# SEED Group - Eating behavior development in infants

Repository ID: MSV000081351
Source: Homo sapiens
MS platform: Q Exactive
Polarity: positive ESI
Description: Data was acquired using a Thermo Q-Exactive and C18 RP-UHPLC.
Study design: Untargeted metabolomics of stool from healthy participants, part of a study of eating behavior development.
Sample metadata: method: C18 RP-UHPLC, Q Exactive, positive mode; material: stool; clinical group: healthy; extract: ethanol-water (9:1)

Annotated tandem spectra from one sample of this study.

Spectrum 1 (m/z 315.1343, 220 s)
70.0654 -> 14 [C4H8N+]; 72.0810 -> 8 [C4H10N+]; 84.0809 -> 22 [C5H10N+]; 85.0285 -> 27 [C4H5O2+]; 86.0965 -> 42 [C5H12N+]; 105.0336 -> 7 [C7H5O+]; 116.0707 -> 8 [C5H10NO2+]; 133.1010 -> 7; 149.0598 -> 42 [C9H9O2+]; 210.0915 -> 20 [C14H12NO+]; 214.1100 -> 7; 224.1063 -> 13 [C15H14NO+ loss of C2H5NO3]; 227.1180 -> 100 [C14H15N2O+ loss of C3H4O3]; 241.1321 -> 9; 252.1019 -> 7 [C16H14NO2+ loss of CH5NO2]; 253.1333 -> 17 [C16H17N2O+ loss of CH2O3]; 255.1127 -> 56 [C15H15N2O2+ loss of C2H4O2]; 269.1283 -> 55 [C16H17N2O2+ loss of CH2O2]; 270.1099 -> 16; 272.1152 -> 21 [C15H16N2O3+•]; 287.1385 -> 49 [C16H19N2O3+ loss of CO]; 297.1227 -> 41 [C17H17N2O3+ loss of H2O]
Assignment: C17H19N2O4+; most likely C17H18N2O4 as [M+H]+. No structure assigned. (p = 0.91).
Candidates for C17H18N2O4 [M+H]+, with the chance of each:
  C=CC1=C(C)C(=O)NC1=Cc1[nH]c(C=O)c(CCC(=O)O)c1C: 0.18
  C=CC1=C(C)C(=Cc2[nH]c(C=O)c(CCC(=O)O)c2C)NC1=O: 0.09
  none of these: 0.73

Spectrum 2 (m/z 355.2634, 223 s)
81.0700 -> 12 [C6H9+]; 86.0964 -> 7; 93.0698 -> 10 [C7H9+]; 95.0854 -> 12 [C7H11+]; 105.0698 -> 12 [C8H9+]; 107.0855 -> 10 [C8H11+]; 109.1012 -> 8 [C8H13+]; 119.0855 -> 8 [C9H11+]; 121.1011 -> 7 [C9H13+]; 131.0855 -> 9 [C10H11+]; 133.1011 -> 9; 145.1011 -> 12 [C11H13+]; 147.1168 -> 9 [C11H15+]; 159.1168 -> 10 [C12H15+]; 161.1324 -> 6 [C12H17+]; 173.1324 -> 13 [C13H17+]; 199.1480 -> 23 [C15H19+]; 213.1637 -> 12 [C16H21+]; 227.1794 -> 17 [C17H23+]; 241.1949 -> 11 [C18H25+]; 337.2522 -> 10 [C24H33O+ loss of H2O]; 355.2635 -> 100 [C24H35O2+ precursor]
Assignment: The ion is best explained as C24H35O2+.

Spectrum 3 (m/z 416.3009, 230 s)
60.0812 -> 17 [C3H10N+]; 69.0702 -> 20 [C5H9+]; 81.0700 -> 15 [C6H9+]; 83.0856 -> 7 [C6H11+]; 85.0285 -> 36 [C4H5O2+]; 86.0965 -> 4 [C5H12N+]; 89.0598 -> 11; 95.0855 -> 21 [C7H11+]; 107.0855 -> 8 [C8H11+]; 109.1012 -> 24 [C8H13+]; 121.1012 -> 20 [C9H13+]; 123.1168 -> 10 [C9H15+]; 125.0598 -> 7 [C7H9O2+]; 133.0860 -> 6; 135.1168 -> 12 [C10H15+]; 144.1020 -> 6 [C7H14NO2+]; 177.1637 -> 5 [C13H21+]; 191.1794 -> 7 [C14H23+]; 201.1638 -> 5 [C15H21+]; 219.1745 -> 6 [C15H23O+]; 237.1851 -> 9 [C15H25O2+]; 416.3010 -> 100 [C22H42NO6+ precursor]
Assignment: Fragments are those of a acylcarnitine. Mass fits CAR 15:1;O2, C22H41NO6, as [M+H]+.

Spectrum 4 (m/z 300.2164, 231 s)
60.0812 -> 9 [C3H10N+]; 69.0702 -> 16 [C5H9+]; 70.0655 -> 11 [C4H8N+]; 81.0699 -> 10 [C6H9+]; 84.0809 -> 16 [C5H10N+]; 85.0285 -> 92 [C4H5O2+]; 86.0965 -> 38 [C5H12N+]; 89.0598 -> 42; 111.1168 -> 10 [C8H15+]; 133.0860 -> 21; 139.1118 -> 17 [C9H15O+]; 213.1025 -> 11; 226.0738 -> 28; 227.1186 -> 9; 229.0976 -> 19; 240.0890 -> 13; 241.0972 -> 100; 241.1422 -> 14; 255.1126 -> 47; 283.1074 -> 62; 283.1741 -> 17; 300.2180 -> 39 [C16H30NO4+ precursor]
Assignment: Lipid: CAR 9:1 (C16H29NO4, [M+H]+). The chain is known only by its carbons and double bonds.

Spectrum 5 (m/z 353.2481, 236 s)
81.0700 -> 8 [C6H9+]; 95.0855 -> 9 [C7H11+]; 105.0699 -> 8 [C8H9+]; 121.1011 -> 7 [C9H13+]; 131.0855 -> 8 [C10H11+]; 143.0856 -> 10 [C11H11+]; 145.1012 -> 16 [C11H13+]; 157.1012 -> 38 [C12H13+]; 159.1169 -> 18 [C12H15+]; 171.1168 -> 11 [C13H15+]; 183.1168 -> 10 [C14H15+]; 185.1324 -> 9 [C14H17+]; 197.1324 -> 14 [C15H17+]; 211.1481 -> 16 [C16H19+]; 225.1638 -> 11 [C17H21+]; 235.1482 -> 13 [C18H19+]; 252.1869 -> 11 [C19H24+•]; 253.1586 -> 8 [C18H21O+]; 271.1689 -> 13 [C18H23O2+ loss of C6H10]; 317.2261 -> 10 [C24H29+ loss of 2 H2O]; 335.2366 -> 13 [C24H31O+ loss of H2O]; 353.2478 -> 100 [C24H33O2+ precursor]
Assignment: The ion is C24H33O2+. Class: Steroids and steroid derivatives. May be an in-source fragment. (p = 0.99)
